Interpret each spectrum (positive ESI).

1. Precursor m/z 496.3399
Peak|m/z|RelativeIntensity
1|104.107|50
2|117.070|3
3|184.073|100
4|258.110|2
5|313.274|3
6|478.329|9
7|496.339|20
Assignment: lysophosphatidylcholine; LPC 16:0; C24H50NO7P; [M+H]+. It comes off at 1477 s.
Peaks:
104.107 C5H14NO+
184.073 C5H15NO4P+
478.329 C24H49NO6P+
496.339 C24H51NO7P+ (precursor)

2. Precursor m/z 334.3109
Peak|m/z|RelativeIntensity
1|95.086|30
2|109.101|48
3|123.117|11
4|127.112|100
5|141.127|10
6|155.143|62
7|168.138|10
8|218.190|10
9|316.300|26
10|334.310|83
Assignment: Ion formula C22H40NO+; adduct and structure open. It comes off at 1494 s.
Peaks:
95.086 C7H11+
109.101 C8H13+
123.117 C9H15+
127.112 C8H15O+
141.127 C9H17O+
155.143 C10H19O+
168.138 C10H18NO+
218.190 C15H24N+
316.300 C22H38N+
334.310 C22H40NO+ (precursor)

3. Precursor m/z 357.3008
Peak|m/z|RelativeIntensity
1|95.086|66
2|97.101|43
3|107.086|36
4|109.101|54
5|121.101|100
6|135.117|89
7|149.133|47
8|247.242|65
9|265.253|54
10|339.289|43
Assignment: [M+H]+ of MG 18:1, C21H40O4; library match, given at the level the spectrum supports. (monoacylglycerol). It comes off at 1497 s.
Peaks:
95.086 C7H11+
97.101 C7H13+
107.086 C8H11+
109.101 C8H13+
121.101 C9H13+
135.117 C10H15+
149.133 C11H17+
247.242 C18H31+
265.253 C18H33O+
339.289 C21H39O3+

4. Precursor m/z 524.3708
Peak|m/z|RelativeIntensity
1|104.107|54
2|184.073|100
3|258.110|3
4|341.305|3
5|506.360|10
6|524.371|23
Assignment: Fragments are those of a lysophosphatidylcholine. Mass fits LPC 18:0, C26H54NO7P, as [M+H]+. It comes off at 1526 s.
Peaks:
104.107 C5H14NO+
184.073 C5H15NO4P+
506.360 C26H53NO6P+
524.371 C26H55NO7P+ (precursor)

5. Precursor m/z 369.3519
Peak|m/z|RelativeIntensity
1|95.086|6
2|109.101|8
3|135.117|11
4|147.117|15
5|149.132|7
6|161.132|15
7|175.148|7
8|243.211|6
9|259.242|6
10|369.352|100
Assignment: Ion formula C27H45+; adduct and structure open. Likely class: Steroids and steroid derivatives. May be an in-source fragment. It comes off at 1530 s.
Peaks:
95.086 C7H11+
109.101 C8H13+
135.117 C10H15+
147.117 C11H15+
149.132 C11H17+
161.132 C12H17+
175.148 C13H19+
243.211 C18H27+
259.242 C19H31+
369.352 C27H45+ (precursor)

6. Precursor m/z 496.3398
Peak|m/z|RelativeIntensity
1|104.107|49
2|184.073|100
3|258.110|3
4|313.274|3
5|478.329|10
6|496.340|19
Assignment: Level 3: LPC 16:0 | C24H50NO7P | [M+H]+. The spectrum gives chain length, not branching or attachment site. It comes off at 1540 s.
Peaks:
104.107 C5H14NO+
184.073 C5H15NO4P+
478.329 C24H49NO6P+
496.340 C24H51NO7P+ (precursor)

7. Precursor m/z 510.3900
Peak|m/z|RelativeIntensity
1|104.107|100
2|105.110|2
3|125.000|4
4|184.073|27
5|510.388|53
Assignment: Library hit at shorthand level: LPC O-18:0 | C26H56NO6P | [M+H]+. The spectrum gives chain length, not branching or attachment site. Class: ether lysophosphatidylcholine. It comes off at 1545 s.
Peaks:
104.107 C5H14NO+
125.000 C2H6O4P+
184.073 C5H15NO4P+
510.388 C26H57NO6P+ (precursor)

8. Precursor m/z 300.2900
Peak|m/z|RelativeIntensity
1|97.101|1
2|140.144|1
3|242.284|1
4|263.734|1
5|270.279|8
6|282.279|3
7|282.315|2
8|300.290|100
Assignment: Likely formula C18H37NO2 ([M+H]+, ion C18H38NO2+). It comes off at 1571 s.
Peaks:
97.101 C7H13+
140.144 C9H18N+
242.284 C16H36N+
270.279 C17H36NO+
282.279 C18H36NO+
300.290 C18H38NO2+ (precursor)

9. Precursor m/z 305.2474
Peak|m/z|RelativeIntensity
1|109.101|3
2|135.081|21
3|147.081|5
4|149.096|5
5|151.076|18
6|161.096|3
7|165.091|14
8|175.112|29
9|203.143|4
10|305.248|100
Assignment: Ion formula C20H33O2+; adduct and structure open. It comes off at 1578 s.
Peaks:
109.101 C8H13+
135.081 C9H11O+
147.081 C10H11O+
149.096 C10H13O+
151.076 C9H11O2+
161.096 C11H13O+
165.091 C10H13O2+
175.112 C12H15O+
203.143 C14H19O+
305.248 C20H33O2+ (precursor)

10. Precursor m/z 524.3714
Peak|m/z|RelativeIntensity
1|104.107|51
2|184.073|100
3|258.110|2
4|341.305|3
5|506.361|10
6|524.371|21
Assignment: Level 3: LPC 18:0 | C26H54NO7P | [M+H]+. It comes off at 1591 s.
Peaks:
104.107 C5H14NO+
184.073 C5H15NO4P+
506.361 C26H53NO6P+
524.371 C26H55NO7P+ (precursor)

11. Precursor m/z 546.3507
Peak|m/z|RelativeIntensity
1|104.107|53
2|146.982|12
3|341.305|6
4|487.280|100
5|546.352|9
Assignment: [M+Na]+ of LPC 18:0, C26H54NO7P; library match, given at the level the spectrum supports. Branching and the place of the chain on the backbone are not determined. Class: lysophosphatidylcholine. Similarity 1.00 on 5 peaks. It comes off at 1600 s.
Peaks:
104.107 C5H14NO+
146.982 C2H5NaO4P+
341.305 C21H41O3+
487.280 C23H45NaO7P+
546.352 C26H54NNaO7P+ (precursor)

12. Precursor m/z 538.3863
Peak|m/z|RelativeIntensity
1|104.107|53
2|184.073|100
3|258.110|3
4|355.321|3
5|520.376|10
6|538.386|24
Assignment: Lipid: LPC 19:0 (C27H56NO7P, [M+H]+). It comes off at 1618 s.
Peaks:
104.107 C5H14NO+
184.073 C5H15NO4P+
520.376 C27H55NO6P+
538.386 C27H57NO7P+ (precursor)

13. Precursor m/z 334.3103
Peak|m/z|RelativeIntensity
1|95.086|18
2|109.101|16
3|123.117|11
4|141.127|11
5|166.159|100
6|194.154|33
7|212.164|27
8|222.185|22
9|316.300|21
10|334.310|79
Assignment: Ion formula C22H40NO+; adduct and structure open. It comes off at 1636 s.
Peaks:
95.086 C7H11+
109.101 C8H13+
123.117 C9H15+
141.127 C9H17O+
166.159 C11H20N+
194.154 C12H20NO+
222.185 C14H24NO+
316.300 C22H38N+
334.310 C22H40NO+ (precursor)

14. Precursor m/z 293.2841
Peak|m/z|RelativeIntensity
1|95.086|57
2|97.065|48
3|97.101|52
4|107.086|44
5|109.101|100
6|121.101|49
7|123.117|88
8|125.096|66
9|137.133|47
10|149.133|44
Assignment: Ion formula C20H37O+; adduct and structure open. It comes off at 1641 s.
Peaks:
95.086 C7H11+
97.065 C6H9O+
97.101 C7H13+
107.086 C8H11+
109.101 C8H13+
121.101 C9H13+
123.117 C9H15+
125.096 C8H13O+
137.133 C10H17+
149.133 C11H17+

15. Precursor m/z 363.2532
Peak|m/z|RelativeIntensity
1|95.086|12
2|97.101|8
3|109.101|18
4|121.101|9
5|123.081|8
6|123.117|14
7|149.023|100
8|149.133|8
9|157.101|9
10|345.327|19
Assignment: Likely formula C22H34O4 ([M+H]+, ion C22H35O4+). Likely class: Benzene and substituted derivatives. It comes off at 1648 s.
Peaks:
95.086 C7H11+
97.101 C7H13+
109.101 C8H13+
121.101 C9H13+
123.081 C8H11O+
123.117 C9H15+
149.023 C8H5O3+
149.133 C11H17+
157.101 C12H13+

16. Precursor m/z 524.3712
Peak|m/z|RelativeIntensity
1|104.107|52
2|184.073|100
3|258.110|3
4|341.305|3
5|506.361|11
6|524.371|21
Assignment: Lipid: LPC 18:0 (C26H54NO7P, [M+H]+). Branching and the place of the chain on the backbone are not determined. It comes off at 1653 s.
Peaks:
104.107 C5H14NO+
184.073 C5H15NO4P+
506.361 C26H53NO6P+
524.371 C26H55NO7P+ (precursor)

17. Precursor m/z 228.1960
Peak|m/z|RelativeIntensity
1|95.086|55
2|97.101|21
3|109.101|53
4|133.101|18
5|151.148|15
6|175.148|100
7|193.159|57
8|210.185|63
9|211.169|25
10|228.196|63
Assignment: Ion formula C13H26NO2+; adduct and structure open. Likely class: Fatty Acyls. It comes off at 1653 s.
Peaks:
95.086 C7H11+
97.101 C7H13+
109.101 C8H13+
133.101 C10H13+
151.148 C11H19+
175.148 C13H19+
193.159 C13H21O+
210.185 C13H24NO+
211.169 C13H23O2+
228.196 C13H26NO2+ (precursor)

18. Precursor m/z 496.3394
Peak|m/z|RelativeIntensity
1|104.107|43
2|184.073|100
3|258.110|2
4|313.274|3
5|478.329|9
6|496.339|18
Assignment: Lipid: LPC 16:0 (C24H50NO7P, [M+H]+). Branching and the place of the chain on the backbone are not determined. It comes off at 1667 s.
Peaks:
104.107 C5H14NO+
184.073 C5H15NO4P+
478.329 C24H49NO6P+
496.339 C24H51NO7P+ (precursor)

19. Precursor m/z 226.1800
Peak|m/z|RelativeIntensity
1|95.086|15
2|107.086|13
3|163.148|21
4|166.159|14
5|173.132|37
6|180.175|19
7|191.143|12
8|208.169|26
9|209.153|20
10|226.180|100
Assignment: Ion formula C13H24NO2+; adduct and structure open. It comes off at 1669 s.
Peaks:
95.086 C7H11+
107.086 C8H11+
163.148 C12H19+
166.159 C11H20N+
173.132 C13H17+
180.175 C12H22N+
191.143 C13H19O+
208.169 C13H22NO+
209.153 C13H21O2+
226.180 C13H24NO2+ (precursor)

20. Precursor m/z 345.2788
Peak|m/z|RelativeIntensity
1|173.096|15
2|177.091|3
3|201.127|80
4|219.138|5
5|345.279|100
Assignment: Ion formula C23H37O2+; adduct and structure open. It comes off at 1699 s.
Peaks:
173.096 C12H13O+
177.091 C11H13O2+
201.127 C14H17O+
219.138 C14H19O2+
345.279 C23H37O2+ (precursor)

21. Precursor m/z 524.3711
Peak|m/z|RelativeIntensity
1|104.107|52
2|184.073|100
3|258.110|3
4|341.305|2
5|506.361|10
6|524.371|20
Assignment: Level 3: LPC 18:0 | C26H54NO7P | [M+H]+. The spectrum gives chain length, not branching or attachment site. It comes off at 1720 s.
Peaks:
104.107 C5H14NO+
184.073 C5H15NO4P+
506.361 C26H53NO6P+
524.371 C26H55NO7P+ (precursor)

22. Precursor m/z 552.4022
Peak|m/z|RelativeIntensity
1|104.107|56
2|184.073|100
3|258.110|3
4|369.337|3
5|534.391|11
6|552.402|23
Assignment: Fragments are those of a lysophosphatidylcholine. Mass fits LPC 20:0, C28H58NO7P, as [M+H]+. The spectrum gives chain length, not branching or attachment site. It comes off at 1720 s.
Peaks:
104.107 C5H14NO+
184.073 C5H15NO4P+
534.391 C28H57NO6P+
552.402 C28H59NO7P+ (precursor)

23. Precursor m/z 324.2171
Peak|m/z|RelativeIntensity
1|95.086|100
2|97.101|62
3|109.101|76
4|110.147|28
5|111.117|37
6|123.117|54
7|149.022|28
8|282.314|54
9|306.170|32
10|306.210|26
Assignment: Ion formula C18H30NO4+; adduct and structure open. It comes off at 1758 s.
Peaks:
95.086 C7H11+
97.101 C7H13+
109.101 C8H13+
111.117 C8H15+
123.117 C9H15+

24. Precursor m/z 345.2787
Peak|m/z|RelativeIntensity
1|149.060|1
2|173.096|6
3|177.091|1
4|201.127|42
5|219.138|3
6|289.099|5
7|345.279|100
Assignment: Ion formula C23H37O2+; adduct and structure open. It comes off at 1768 s.
Peaks:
173.096 C12H13O+
201.127 C14H17O+
219.138 C14H19O2+
345.279 C23H37O2+ (precursor)

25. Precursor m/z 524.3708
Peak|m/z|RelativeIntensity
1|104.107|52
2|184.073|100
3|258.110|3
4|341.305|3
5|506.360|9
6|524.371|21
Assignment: Fragments are those of a lysophosphatidylcholine. Mass fits LPC 18:0, C26H54NO7P, as [M+H]+. The spectrum gives chain length, not branching or attachment site. It comes off at 1783 s.
Peaks:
104.107 C5H14NO+
184.073 C5H15NO4P+
506.360 C26H53NO6P+
524.371 C26H55NO7P+ (precursor)

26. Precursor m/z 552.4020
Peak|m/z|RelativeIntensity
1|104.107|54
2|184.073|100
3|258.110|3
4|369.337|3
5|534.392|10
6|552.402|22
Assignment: lysophosphatidylcholine; LPC 20:0; C28H58NO7P; [M+H]+. Branching and the place of the chain on the backbone are not determined. It comes off at 1783 s.
Peaks:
104.107 C5H14NO+
184.073 C5H15NO4P+
534.392 C28H57NO6P+
552.402 C28H59NO7P+ (precursor)

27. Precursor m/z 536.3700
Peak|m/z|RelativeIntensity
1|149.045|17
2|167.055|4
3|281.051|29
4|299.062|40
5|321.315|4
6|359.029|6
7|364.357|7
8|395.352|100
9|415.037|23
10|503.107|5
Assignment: Lipid: LPE 22:1 (C27H54NO7P, [M+H]+). The chain is known only by its carbons and double bonds. It comes off at 1790 s.
Peaks:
321.315 C22H41O+
364.357 C24H46NO+
395.352 C25H47O3+

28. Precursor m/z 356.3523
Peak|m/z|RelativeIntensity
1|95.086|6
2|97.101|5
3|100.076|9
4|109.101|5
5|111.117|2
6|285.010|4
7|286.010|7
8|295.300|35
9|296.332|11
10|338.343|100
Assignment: Likely formula C22H45NO2 ([M+H]+, ion C22H46NO2+). It comes off at 1813 s.
Ranked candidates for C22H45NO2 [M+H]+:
Arachidoyl Ethanolamide, CCCCCCCCCCCCCCCCCCCC(=O)NCCO 6%
2-aminoethyl icosanoate, CCCCCCCCCCCCCCCCCCCC(=O)OCCN 5%
other 89%
Peaks:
95.086 C7H11+
97.101 C7H13+
100.076 C5H10NO+
109.101 C8H13+
295.300 C20H39O+
296.332 C20H42N+
338.343 C22H44NO+

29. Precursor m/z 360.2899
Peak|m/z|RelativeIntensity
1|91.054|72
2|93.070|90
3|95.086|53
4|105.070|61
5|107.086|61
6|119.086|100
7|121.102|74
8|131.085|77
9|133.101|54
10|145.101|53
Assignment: Ion formula C23H38NO2+; adduct and structure open. It comes off at 1820 s.
Peaks:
91.054 C7H7+
93.070 C7H9+
95.086 C7H11+
105.070 C8H9+
107.086 C8H11+
119.086 C9H11+
121.102 C9H13+
131.085 C10H11+
133.101 C10H13+
145.101 C11H13+

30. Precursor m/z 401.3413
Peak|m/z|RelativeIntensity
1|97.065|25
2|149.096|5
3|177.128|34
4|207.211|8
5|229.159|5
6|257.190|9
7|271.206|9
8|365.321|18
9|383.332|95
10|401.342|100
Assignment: Level 3: C27H44O2 | [M+H]+ | 7-alpha-hydroxy-4-cholesten-3-one or isomer | CC(C)CCCC(C)C1CCC2C3C(O)CC4=CC(=O)CCC4(C)C3CCC12C Could also be 7alpha-Hydroxy-4-cholesten-3-one (CC(C)CCCC(C)C1CCC2C3C(O)C=C4CC(=O)CCC4(C)C3CCC12C). Class: Lipids and lipid-like molecules / Steroids and steroid derivatives. It comes off at 1834 s.
Peaks:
97.065 C6H9O+
149.096 C10H13O+
177.128 C12H17O+
207.211 C15H27+
229.159 C16H21O+
257.190 C18H25O+
271.206 C19H27O+
365.321 C27H41+
383.332 C27H43O+
401.342 C27H45O2+ (precursor)

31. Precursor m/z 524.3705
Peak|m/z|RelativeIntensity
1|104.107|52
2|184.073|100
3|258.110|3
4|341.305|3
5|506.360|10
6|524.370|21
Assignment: lysophosphatidylcholine; LPC 18:0; C26H54NO7P; [M+H]+. It comes off at 1843 s.
Peaks:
104.107 C5H14NO+
184.073 C5H15NO4P+
506.360 C26H53NO6P+
524.370 C26H55NO7P+ (precursor)

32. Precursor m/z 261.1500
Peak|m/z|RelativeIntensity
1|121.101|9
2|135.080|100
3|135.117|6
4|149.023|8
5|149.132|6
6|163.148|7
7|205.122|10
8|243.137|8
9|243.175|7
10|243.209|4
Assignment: Ion formula C16H21O3+; adduct and structure open. It comes off at 1906 s.
Peaks:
121.101 C9H13+
135.080 C9H11O+
135.117 C10H15+
149.023 C8H5O3+
149.132 C11H17+
163.148 C12H19+
205.122 C13H17O2+
243.137 C16H19O2+

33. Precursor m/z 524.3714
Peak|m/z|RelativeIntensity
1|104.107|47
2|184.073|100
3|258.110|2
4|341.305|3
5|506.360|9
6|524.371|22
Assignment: Level 3: LPC 18:0 | C26H54NO7P | [M+H]+. The spectrum gives chain length, not branching or attachment site. It comes off at 1914 s.
Peaks:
104.107 C5H14NO+
184.073 C5H15NO4P+
506.360 C26H53NO6P+
524.371 C26H55NO7P+ (precursor)

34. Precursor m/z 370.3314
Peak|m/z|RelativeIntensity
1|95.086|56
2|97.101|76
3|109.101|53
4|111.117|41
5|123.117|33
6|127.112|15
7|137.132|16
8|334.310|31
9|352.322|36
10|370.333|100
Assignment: Likely formula C22H43NO3 ([M+H]+, ion C22H44NO3+). It comes off at 1954 s.
Peaks:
95.086 C7H11+
97.101 C7H13+
109.101 C8H13+
111.117 C8H15+
123.117 C9H15+
127.112 C8H15O+
137.132 C10H17+
334.310 C22H40NO+
352.322 C22H42NO2+
370.333 C22H44NO3+ (precursor)

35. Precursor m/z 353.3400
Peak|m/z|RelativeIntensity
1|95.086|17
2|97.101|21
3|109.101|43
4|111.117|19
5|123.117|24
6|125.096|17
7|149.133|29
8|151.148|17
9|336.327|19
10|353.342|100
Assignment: Likely formula C23H44O2 ([M+H]+, ion C23H45O2+). It comes off at 1966 s.
Peaks:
95.086 C7H11+
97.101 C7H13+
109.101 C8H13+
111.117 C8H15+
123.117 C9H15+
125.096 C8H13O+
149.133 C11H17+
151.148 C11H19+
353.342 C23H45O2+ (precursor)

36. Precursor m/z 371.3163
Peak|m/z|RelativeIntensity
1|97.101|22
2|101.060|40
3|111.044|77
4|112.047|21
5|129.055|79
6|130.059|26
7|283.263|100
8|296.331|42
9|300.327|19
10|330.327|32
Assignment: Likely formula C22H42O4 ([M+H]+, ion C22H43O4+). Likely class: Fatty Acyls. It comes off at 1969 s.
Ranked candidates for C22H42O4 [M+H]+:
Di(2-ethylhexyl) adipate, CCCCC(CC)COC(=O)CCCCC(=O)OCC(CC)CCCC 30%
Dioctyl adipate, CCCCCCCCOC(=O)CCCCC(=O)OCCCCCCCC 13%
other 57%
Peaks:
97.101 C7H13+
101.060 C5H9O2+
111.044 C6H7O2+
129.055 C6H9O3+
283.263 C18H35O2+

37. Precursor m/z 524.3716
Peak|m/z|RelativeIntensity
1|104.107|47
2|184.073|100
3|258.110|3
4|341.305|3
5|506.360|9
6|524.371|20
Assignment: Lipid: LPC 18:0 (C26H54NO7P, [M+H]+). It comes off at 1977 s.
Peaks:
104.107 C5H14NO+
184.073 C5H15NO4P+
506.360 C26H53NO6P+
524.371 C26H55NO7P+ (precursor)

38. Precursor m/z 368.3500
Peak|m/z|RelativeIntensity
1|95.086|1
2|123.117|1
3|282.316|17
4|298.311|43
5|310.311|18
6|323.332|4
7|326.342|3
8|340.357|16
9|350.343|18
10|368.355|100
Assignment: Level 4: C23H45NO2 | [M+H]+. It comes off at 1982 s.
Peaks:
282.316 C19H40N+
298.311 C19H40NO+
310.311 C20H40NO+
323.332 C22H43O+
326.342 C21H44NO+
340.357 C22H46NO+
350.343 C23H44NO+
368.355 C23H46NO2+ (precursor)

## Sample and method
Source: Mus musculus; MERS coronavirus
MS platform: LTQ Orbitrap Velos
Treatment: icMERS-CoV MA1 infection, 5x10^6 pfu
Dose: 5x10^6 pfu
Strain: C57BL/6J-hDPP4
Method: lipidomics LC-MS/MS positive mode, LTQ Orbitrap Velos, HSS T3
Time: day 7
Material: lung
Data set: Mouse lung lipidome response to an icMERS coronavirus MM001
Accession: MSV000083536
